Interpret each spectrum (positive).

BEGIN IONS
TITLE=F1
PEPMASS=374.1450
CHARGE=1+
85.028 19 C4H5O2+
93.070 18 C7H9+
107.049 8 C7H7O+
107.085 5 C8H11+
121.065 30 C8H9O+
135.117 9 C10H15+
141.018 7 C6H5O4+
149.060 100 C9H9O2+
150.128 12 C10H16N+
166.062 23 C9H10O3+•
171.081 6 C12H11O+
174.022 8
181.086 73 C10H13O3+
238.055 10 C7H12NO8+
248.076 17
266.086 19
267.293 6
329.187 8
END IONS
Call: Ion C16H24NO9+, likely [M+NH4]+ of C16H20O9; structure open. Energy setting: 40.
Ranked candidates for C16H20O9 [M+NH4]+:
10% CC=Cc1cc(OC)c(OC2OC(C(=O)O)C(O)C(O)C2O)cc1O (in silico)
90% something else

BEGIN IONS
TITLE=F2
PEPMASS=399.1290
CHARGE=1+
95.049 32 C6H7O+
223.097 100 C12H15O4+
223.131 4
399.130 4 precursor
END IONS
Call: Ion C18H23O10+, likely [M+H]+ of C18H22O10; structure open. Energy setting: 15.

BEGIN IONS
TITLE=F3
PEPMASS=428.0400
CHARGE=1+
163.074 78 C8H9N3O+•
180.022 20 C7H6N3OS+
208.018 22 C8H6N3O2S+
222.033 26 C9H8N3O2S+
250.028 38 C10H8N3O3S+
251.036 19 C10H9N3O3S+•
251.125 44
253.141 26
262.028 22 C11H8N3O3S+
266.023 57 C10H8N3O4S+
271.026 21 C9H9N3O5S+•
278.023 60 C11H8N3O4S+
294.018 100 C11H8N3O5S+
295.025 32
307.026 29 C12H9N3O5S+•
312.028 51 C11H10N3O6S+
313.036 36 C11H11N3O6S+•
324.029 35 C12H10N3O6S+
END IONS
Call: Level 4: C15H13N3O10S | [M+H]+. Energy setting: 25.

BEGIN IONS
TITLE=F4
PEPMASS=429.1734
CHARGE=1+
235.169 7 C15H23O2+
253.141 100 C12H22NaO4+
429.174 9 precursor
END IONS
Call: Ion C18H30NaO10+, likely [M+Na]+ of C18H30O10; structure open. Energy setting: 30.

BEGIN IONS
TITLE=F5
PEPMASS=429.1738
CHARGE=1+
217.159 5 C15H21O+
235.169 15 C15H23O2+
253.141 100 C12H22NaO4+
253.180 4 C15H25O3+
429.174 34 precursor
END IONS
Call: Ion C18H30NaO10+, likely [M+Na]+ of C18H30O10; structure open. Energy setting: 20.

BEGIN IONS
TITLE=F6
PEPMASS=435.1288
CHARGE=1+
85.028 3
141.018 7 C6H5O4+
259.096 100 C15H15O4+
259.144 4
269.973 3
377.100 5
END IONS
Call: Ion C21H23O10+, likely [M+H]+ of C21H22O10; structure open. Energy setting: 20.
Ranked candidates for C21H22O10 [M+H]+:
10% COc1ccc(C=Cc2cc(O)cc(O)c2)cc1OC1OC(C(=O)O)C(O)C(O)C1O
6% COc1ccc(C=Cc2cc(O)cc(OC3OC(C(=O)O)C(O)C(O)C3O)c2)cc1O
84% something else

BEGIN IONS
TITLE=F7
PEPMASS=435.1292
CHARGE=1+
85.029 5 C4H5O2+
113.023 4
135.044 4 C8H7O2+
141.018 11 C6H5O4+
145.122 4
155.070 5 C8H11O3+
159.029 4
178.224 5
259.058 5
259.096 100 C15H15O4+
259.144 13
269.973 4
283.133 4
315.129 5
324.099 4
377.100 10
417.046 4
435.124 4
END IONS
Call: Ion C21H23O10+, likely [M+H]+ of C21H22O10; structure open. Energy setting: 25.
Ranked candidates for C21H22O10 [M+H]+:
10% COc1ccc(C=Cc2cc(O)cc(O)c2)cc1OC1OC(C(=O)O)C(O)C(O)C1O
6% COc1ccc(C=Cc2cc(O)cc(OC3OC(C(=O)O)C(O)C(O)C3O)c2)cc1O
84% something else

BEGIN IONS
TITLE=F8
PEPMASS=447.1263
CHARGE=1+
84.045 16 C4H6NO+
88.040 21 C3H6NO2+
130.050 88 C5H8NO3+
132.012 13 C4H6NO2S+
162.022 53 C5H8NO3S+
182.027 44 C8H8NO2S+
196.973 19 C8H5O2S2+
213.999 46
228.033 35 C9H10NO4S+
229.035 22
238.090 14 C12H16NO2S+
241.036 19
253.036 25 C12H13O2S2+
260.005 100 C9H10NO4S2+
270.062 49
283.088 25 C13H17NO4S+•
312.073 45 C14H18NO3S2+
316.068 19 C13H18NO4S2+
END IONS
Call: Ion C18H27N2O7S2+, likely [M+H]+ of C18H26N2O7S2; structure open. Class: Carboxylic acids and derivatives. Energy setting: 40.

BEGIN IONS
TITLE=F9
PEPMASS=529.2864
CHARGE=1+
59.049 27 C3H7O+
87.044 28 C4H7O2+
89.060 18 C4H9O2+
99.044 6 C5H7O2+
103.039 100 C4H7O3+
103.076 37 C5H11O2+
113.060 6 C6H9O2+
131.070 8 C6H11O3+
133.086 13 C6H13O3+
147.065 6 C6H11O4+
147.102 7 C7H15O3+
178.226 4
END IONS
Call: The ion is C23H45O13+. Energy setting: 30.

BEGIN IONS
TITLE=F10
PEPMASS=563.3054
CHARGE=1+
72.877 5
76.916 4
152.032 7 C5H7NNaO3+
169.059 6 C5H10N2NaO3+
176.844 5
216.796 4
224.037 4
238.290 5
265.122 7 C18H17O2+
274.299 4
276.121 12 C13H19NNaO4+
293.147 100 C13H22N2NaO4+
300.229 5 C15H30N3O3+
327.108 5 C15H19O8+
387.103 7
387.138 5
462.935 4
479.726 5
END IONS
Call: The ion is C26H44N4NaO8+. Energy setting: 40.

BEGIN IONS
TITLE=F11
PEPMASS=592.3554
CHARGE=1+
51.910 5
76.882 3
87.044 27 C4H7O2+
89.060 65 C4H9O2+
103.039 100 C4H7O3+
110.896 6
119.977 3
131.070 9 C6H11O3+
133.087 30 C6H13O3+
145.870 4
307.314 7
333.360 6
357.117 7
374.223 7
410.239 7
410.274 6
549.849 7
553.135 6
END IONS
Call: Ion C25H54NO14+, likely [M+NH4]+ of C25H50O14; structure open. Energy setting: 40.
Ranked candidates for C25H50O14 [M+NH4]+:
17% COC(=O)COCCOCCOCCOCCOCCOCCOCCOCCOCCOCCOCCO
83% something else

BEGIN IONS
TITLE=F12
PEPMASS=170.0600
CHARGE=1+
95.013 1
115.054 2 C9H7+
142.065 4 C10H8N+
146.982 1
170.060 100 precursor
END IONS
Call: The ion is C11H8NO+. Energy setting: 20.
Ranked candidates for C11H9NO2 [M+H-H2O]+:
26% Indoleacrylic acid, O=C(O)C=Cc1c[nH]c2ccccc12
74% something else

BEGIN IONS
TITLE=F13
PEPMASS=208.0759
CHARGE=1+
125.096 1
125.987 1
126.100 1
180.081 17 C13H10N+
180.139 1
184.988 1
208.076 100 precursor
END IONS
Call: The ion is C14H10NO+. Energy setting: 15.
Ranked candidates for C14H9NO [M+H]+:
7% Acridine-9-carbaldehyde, O=Cc1c2ccccc2nc2ccccc12
4% 2-phenylindol-3-one, O=C1C(c2ccccc2)=Nc2ccccc21
89% something else

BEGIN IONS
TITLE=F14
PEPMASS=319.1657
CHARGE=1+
124.076 8 C7H10NO+
178.087 5 C10H12NO2+
178.228 1
195.089 5 C10H13NO3+•
196.097 5 C10H14NO3+
235.042 2
242.084 1
255.054 1
257.165 1 C16H21N2O+
273.222 3
291.171 1 C16H23N2O3+
301.156 19 C17H21N2O3+
301.182 1
301.217 2
302.139 3 C17H20NO4+
319.166 100 precursor
END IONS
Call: The ion is C17H23N2O4+. Energy setting: 20.

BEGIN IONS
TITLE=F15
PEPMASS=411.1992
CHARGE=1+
58.011 3
72.030 2
111.023 2
145.926 3
209.878 2
217.122 4 C14H17O2+
235.095 3 C11H16NaO4+
235.132 4
235.167 56 C13H24NaO2+
295.026 4
295.301 3
319.224 3
408.997 3
411.198 100 precursor
END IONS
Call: Ion C19H32NaO8+, likely [M+Na]+ of C19H32O8; structure open. Energy setting: 15.

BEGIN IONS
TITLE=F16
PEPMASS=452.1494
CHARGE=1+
271.075 4
271.108 13 C15H15N2O3+
272.116 6
276.124 3
276.160 58 C16H22NO3+
331.129 100 C17H19N2O5+
332.137 28 C17H20N2O5+•
333.145 8 C17H21N2O5+
363.102 54 C17H19N2O5S+
365.117 13 C17H21N2O5S+
392.128 4 C18H22N3O5S+
452.150 70 precursor
END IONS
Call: Ion C20H26N3O7S+, likely [M+H]+ of C20H25N3O7S; structure open. Class: Carboxylic acids and derivatives. Energy setting: 25.

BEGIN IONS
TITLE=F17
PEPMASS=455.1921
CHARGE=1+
84.922 4
97.863 4
137.060 5 C8H9O2+
151.076 11 C9H11O2+
153.091 3
165.091 100 C10H13O2+
235.062 4
244.154 4
261.149 12 C16H21O3+
275.022 5
279.087 17 C14H15O6+
279.122 5
279.157 42
292.033 13
339.977 4
429.022 3
END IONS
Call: The ion is C22H31O10+. This ion alone may not settle the call. Energy setting: 25.

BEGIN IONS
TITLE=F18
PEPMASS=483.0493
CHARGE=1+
307.066 5
325.027 35
353.021 8
363.112 13 C17H12FN8O+
367.038 100
377.091 11 C17H10FN8O2+
379.038 26
381.017 8 C16H7Cl2N8+
381.123 4
395.033 11
407.033 18 C15H10Cl2FN8O+
423.027 5
423.133 4
425.044 6 C15H12Cl2FN8O2+
437.043 4 C16H12Cl2FN8O2+
441.143 5
442.105 11
483.049 4 precursor
END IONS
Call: Ion C17H14Cl2FN8O4+; neutral C17H13Cl2FN8O4, RDBE 14; structure open. Energy setting: 20.

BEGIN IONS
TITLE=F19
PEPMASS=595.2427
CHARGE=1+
240.068 26 C8H12F2NO5+
257.095 9 C8H15F2N2O5+
281.095 91 C10H15F2N2O5+
282.079 12 C19H10N2O+•
299.105 100 C19H14F3+
323.105 4
349.121 4
367.132 10 C23H18F3O+
405.184 6
423.194 9 C27H26F3O+
END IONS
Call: Best formula C33H33F3N2O5 as [M+H]+; not identified further. Energy setting: 30.

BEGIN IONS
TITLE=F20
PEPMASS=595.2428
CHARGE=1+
240.068 9 C8H12F2NO5+
281.095 100 C10H15F2N2O5+
282.079 14 C19H10N2O+•
299.105 94 C19H14F3+
322.121 3
323.105 6
349.121 8 C23H16F3+
366.147 12 C23H19F3N+
367.131 15 C23H18F3O+
392.127 5 C24H17F3NO+
405.183 12
423.194 17 C27H26F3O+
490.237 7 C31H31F3NO+
507.263 5 C31H34F3N2O+
END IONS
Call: Best formula C33H33F3N2O5 as [M+H]+; not identified further. Energy setting: 25.

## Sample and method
Species named by the depositors: Homo sapiens
Study: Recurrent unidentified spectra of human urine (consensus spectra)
